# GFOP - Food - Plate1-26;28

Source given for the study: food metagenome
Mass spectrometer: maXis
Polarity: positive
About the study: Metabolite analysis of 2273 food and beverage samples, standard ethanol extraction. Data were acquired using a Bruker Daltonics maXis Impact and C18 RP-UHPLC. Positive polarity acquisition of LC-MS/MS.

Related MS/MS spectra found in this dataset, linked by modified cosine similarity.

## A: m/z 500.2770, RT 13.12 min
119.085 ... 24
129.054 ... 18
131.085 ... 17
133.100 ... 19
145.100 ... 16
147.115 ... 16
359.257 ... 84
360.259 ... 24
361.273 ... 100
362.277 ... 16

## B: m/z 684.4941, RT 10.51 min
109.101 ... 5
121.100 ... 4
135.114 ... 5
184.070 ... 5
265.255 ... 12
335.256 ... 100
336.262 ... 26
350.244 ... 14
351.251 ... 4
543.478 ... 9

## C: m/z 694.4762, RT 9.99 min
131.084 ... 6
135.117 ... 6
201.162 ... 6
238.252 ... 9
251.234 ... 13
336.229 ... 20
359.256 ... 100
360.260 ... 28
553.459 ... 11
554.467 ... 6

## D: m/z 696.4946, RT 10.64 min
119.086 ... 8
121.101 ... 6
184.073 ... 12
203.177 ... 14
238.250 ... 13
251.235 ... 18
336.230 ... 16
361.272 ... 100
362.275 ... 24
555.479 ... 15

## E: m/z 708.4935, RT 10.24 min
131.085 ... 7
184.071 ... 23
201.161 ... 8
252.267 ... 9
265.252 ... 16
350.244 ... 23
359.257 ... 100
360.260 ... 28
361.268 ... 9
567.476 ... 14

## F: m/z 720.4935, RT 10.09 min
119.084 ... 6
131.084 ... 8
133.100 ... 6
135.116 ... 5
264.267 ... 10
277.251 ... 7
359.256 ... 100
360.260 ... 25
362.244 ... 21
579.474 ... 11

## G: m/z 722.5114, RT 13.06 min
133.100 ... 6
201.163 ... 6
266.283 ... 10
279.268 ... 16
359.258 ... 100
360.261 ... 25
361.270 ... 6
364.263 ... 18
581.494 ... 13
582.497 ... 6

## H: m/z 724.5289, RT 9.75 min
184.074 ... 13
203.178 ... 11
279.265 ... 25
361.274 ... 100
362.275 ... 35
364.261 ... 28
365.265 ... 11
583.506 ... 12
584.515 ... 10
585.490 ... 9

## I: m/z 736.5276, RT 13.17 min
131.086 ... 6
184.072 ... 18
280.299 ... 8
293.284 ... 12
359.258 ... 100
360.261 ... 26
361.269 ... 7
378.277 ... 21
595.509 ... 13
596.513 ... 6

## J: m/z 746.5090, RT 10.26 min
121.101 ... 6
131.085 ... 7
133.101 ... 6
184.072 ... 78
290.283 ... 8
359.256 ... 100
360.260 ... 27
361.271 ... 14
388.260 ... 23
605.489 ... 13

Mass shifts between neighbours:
A to D: +196.218, +C14H28
D to H: +28.034, +C2H4
G to H: +2.018, +H2
G to I: +14.016, +CH2
E to I: +28.034, +C2H4
F to I: +16.034, +CH4
C to I: +42.051, +C3H6
E to J: +38.016, +C3H2
B to E: +23.999, +C2

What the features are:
A: [M+H]+ of LPE 20:5, C25H42NO7P (rule-based lipid annotation).
D: Composition C39H71NO7P+; not identified further.
H: Composition C41H75NO7P+; not identified further. Likely class: Glycerophospholipids.
G: Likely formula C41H72NO7P ([M+H]+, ion C41H73NO7P+). Likely class: Glycerophospholipids.
I: Composition C42H75NO7P+; not identified further. Likely class: Glycerophospholipids.
E: Composition C40H71NO7P+; not identified further. Likely class: Glycerophospholipids.
F: Likely formula C41H70NO7P ([M+H]+, ion C41H71NO7P+). Likely class: Glycerophospholipids.
C: [M+H]+ of PE O-34:6, C39H68NO7P.
J: Composition C43H73NO7P+; not identified further. Likely class: Glycerophospholipids.
B: Fragments: 335.256 C21H35O3+, 135.114 C10H15+. Likely formula C38H70NO7P ([M+H]+, ion C38H71NO7P+). Likely class: Glycerophospholipids.
